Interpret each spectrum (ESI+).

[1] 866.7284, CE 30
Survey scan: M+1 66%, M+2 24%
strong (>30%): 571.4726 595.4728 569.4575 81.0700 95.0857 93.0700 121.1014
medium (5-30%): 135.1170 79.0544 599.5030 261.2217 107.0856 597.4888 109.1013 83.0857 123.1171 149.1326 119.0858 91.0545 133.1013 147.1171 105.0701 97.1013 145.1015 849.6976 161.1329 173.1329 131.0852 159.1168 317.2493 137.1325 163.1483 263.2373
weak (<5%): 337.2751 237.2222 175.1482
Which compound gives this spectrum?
C55H96NO6+; most likely C55H92O6 as [M+NH4]+. No structure assigned. Class: Glycerolipids. Retention time: 532 s.
Assigned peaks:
79.0544 = C6H7+
81.0700 = C6H9+
83.0857 = C6H11+
91.0545 = C7H7+
93.0700 = C7H9+
95.0857 = C7H11+
97.1013 = C7H13+
105.0701 = C8H9+
107.0856 = C8H11+
109.1013 = C8H13+
119.0858 = C9H11+
121.1014 = C9H13+
123.1171 = C9H15+
131.0852 = C10H11+
133.1013 = C10H13+
135.1170 = C10H15+
137.1325 = C10H17+
145.1015 = C11H13+
147.1171 = C11H15+
149.1326 = C11H17+
159.1168 = C12H15+
161.1329 = C12H17+
163.1483 = C12H19+
173.1329 = C13H17+
175.1482 = C13H19+
237.2222 = C16H29O+
261.2217 = C18H29O+
263.2373 = C18H31O+
337.2751 = C21H37O3+
569.4575 = C37H61O4+
571.4726 = C37H63O4+
595.4728 = C39H63O4+
597.4888 = C39H65O4+
599.5030 = C39H67O4+
849.6976 = C55H93O6+ (loss of NH3)

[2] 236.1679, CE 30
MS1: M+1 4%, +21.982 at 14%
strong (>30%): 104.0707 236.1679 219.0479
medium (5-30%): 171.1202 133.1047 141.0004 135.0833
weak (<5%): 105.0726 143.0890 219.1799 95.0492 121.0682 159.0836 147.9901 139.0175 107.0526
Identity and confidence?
No confident match or formula. Retention time: 491 s.

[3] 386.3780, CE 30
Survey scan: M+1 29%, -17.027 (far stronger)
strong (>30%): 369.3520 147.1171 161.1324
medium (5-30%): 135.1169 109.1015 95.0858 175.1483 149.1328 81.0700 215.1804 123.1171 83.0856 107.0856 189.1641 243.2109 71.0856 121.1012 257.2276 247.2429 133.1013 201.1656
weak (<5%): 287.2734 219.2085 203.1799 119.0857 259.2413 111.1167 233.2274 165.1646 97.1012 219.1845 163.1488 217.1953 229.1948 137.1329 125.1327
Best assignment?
Ion formula C27H48N+; adduct and structure open. Class: Steroids and steroid derivatives. Retention time: 701 s.
Assigned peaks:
71.0856 = C5H11+
81.0700 = C6H9+
83.0856 = C6H11+
95.0858 = C7H11+
107.0856 = C8H11+
109.1015 = C8H13+
111.1167 = C8H15+
119.0857 = C9H11+
121.1012 = C9H13+
123.1171 = C9H15+
133.1013 = C10H13+
135.1169 = C10H15+
147.1171 = C11H15+
149.1328 = C11H17+
161.1324 = C12H17+
165.1646 = C12H21+
175.1483 = C13H19+
189.1641 = C14H21+
203.1799 = C15H23+
215.1804 = C16H23+
233.2274 = C17H29+
243.2109 = C18H27+
247.2429 = C18H31+
257.2276 = C19H29+
287.2734 = C21H35+ (loss of C6H13N)
369.3520 = C27H45+ (loss of NH3)

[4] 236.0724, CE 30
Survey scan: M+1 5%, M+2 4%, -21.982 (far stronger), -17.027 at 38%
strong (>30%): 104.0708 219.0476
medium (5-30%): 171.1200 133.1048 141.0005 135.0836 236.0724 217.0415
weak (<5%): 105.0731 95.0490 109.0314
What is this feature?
Not annotated. Retention time: 649 s.

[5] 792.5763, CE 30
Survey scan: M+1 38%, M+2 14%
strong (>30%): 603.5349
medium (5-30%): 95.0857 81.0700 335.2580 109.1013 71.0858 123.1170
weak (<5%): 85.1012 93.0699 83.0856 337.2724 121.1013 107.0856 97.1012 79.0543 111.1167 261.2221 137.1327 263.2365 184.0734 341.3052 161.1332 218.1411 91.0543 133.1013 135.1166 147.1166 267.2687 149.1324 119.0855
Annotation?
Lipid: PG 36:2 (C42H79O10P, [M+NH4]+). Retention time: 305 s.
Assigned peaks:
71.0858 = C5H11+
81.0700 = C6H9+
83.0856 = C6H11+
85.1012 = C6H13+
93.0699 = C7H9+
95.0857 = C7H11+
109.1013 = C8H13+
123.1170 = C9H15+
335.2580 = C21H35O3+
603.5349 = C39H71O4+

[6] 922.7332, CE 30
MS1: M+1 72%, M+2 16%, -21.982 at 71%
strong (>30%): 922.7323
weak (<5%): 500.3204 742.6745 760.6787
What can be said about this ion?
C52H101NNaO10+; most likely C52H101NO10 as [M+Na]+. No structure assigned. Class: Sphingolipids. Retention time: 480 s.
Assigned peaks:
500.3204 = C24H47NNaO8+
760.6787 = C46H91NNaO5+
922.7323 = precursor

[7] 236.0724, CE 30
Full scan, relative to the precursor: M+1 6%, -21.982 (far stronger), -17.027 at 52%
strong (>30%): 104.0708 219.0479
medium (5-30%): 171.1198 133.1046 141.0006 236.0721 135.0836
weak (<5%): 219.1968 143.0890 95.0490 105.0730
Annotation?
No confident match or formula. Retention time: 611 s.

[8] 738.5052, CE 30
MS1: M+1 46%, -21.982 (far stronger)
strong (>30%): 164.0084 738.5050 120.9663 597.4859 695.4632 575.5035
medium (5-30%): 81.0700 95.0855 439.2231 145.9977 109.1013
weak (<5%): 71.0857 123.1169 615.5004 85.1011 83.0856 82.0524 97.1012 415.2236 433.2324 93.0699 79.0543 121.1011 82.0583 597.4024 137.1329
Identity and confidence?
C39H74NNaO8P+; most likely C39H74NO8P as [M+Na]+. No structure assigned. Class: Glycerophospholipids. Retention time: 307 s.
Assigned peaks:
71.0857 = C5H11+
81.0700 = C6H9+
95.0855 = C7H11+
109.1013 = C8H13+
145.9977 = C2H6NNaO3P+
164.0084 = C2H8NNaO4P+
439.2231 = C21H37NaO6P+
597.4859 = C37H66NaO4+
695.4632 = C37H69NaO8P+ (loss of C2H5N)
738.5050 = precursor

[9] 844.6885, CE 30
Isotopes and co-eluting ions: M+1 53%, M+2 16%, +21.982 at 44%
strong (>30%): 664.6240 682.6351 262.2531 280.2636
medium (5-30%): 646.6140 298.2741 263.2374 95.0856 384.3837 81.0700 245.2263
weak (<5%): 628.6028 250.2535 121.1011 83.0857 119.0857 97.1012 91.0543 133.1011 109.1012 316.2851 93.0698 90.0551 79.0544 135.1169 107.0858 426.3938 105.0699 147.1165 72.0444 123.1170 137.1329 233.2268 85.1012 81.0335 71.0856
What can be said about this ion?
C48H94NO10+; most likely C48H93NO10 as [M+H]+. No structure assigned. Class: Sphingolipids. Retention time: 405 s.
Assigned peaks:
81.0700 = C6H9+
95.0856 = C7H11+
245.2263 = C18H29+
262.2531 = C18H32N+
263.2374 = C18H31O+
280.2636 = C18H34NO+
298.2741 = C18H36NO2+
384.3837 = C24H50NO2+
646.6140 = C42H80NO3+
664.6240 = C42H82NO4+
682.6351 = C42H84NO5+

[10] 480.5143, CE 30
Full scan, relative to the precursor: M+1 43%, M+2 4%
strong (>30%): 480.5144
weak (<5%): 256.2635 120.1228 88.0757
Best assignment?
Ion formula C32H66NO+; adduct and structure open. Retention time: 401 s.
Assigned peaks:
88.0757 = C4H10NO+
256.2635 = C16H34NO+
480.5144 = precursor

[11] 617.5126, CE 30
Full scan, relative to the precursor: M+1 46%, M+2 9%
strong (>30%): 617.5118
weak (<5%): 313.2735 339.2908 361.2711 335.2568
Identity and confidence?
Ion formula probably C37H70NaO5+. Retention time: 411 s.
Assigned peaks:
313.2735 = C19H37O3+
335.2568 = C19H36NaO3+
339.2908 = C21H39O3+
361.2711 = C21H38NaO3+
617.5118 = precursor

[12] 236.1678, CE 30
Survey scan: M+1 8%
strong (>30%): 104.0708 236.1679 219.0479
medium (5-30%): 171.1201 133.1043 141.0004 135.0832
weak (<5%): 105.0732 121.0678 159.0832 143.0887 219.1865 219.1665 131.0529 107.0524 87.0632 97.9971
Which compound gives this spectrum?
Not annotated. Retention time: 536 s.

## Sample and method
Sample origin: Arabidopsis thaliana
Mass spectrometer: Thermo Q Exactive HF hybrid Orbitrap
Material: plant tissue
Method: lipidomics, CSH C18, positive mode
Project: Arabidopsis Nit1 knockout metabolomics
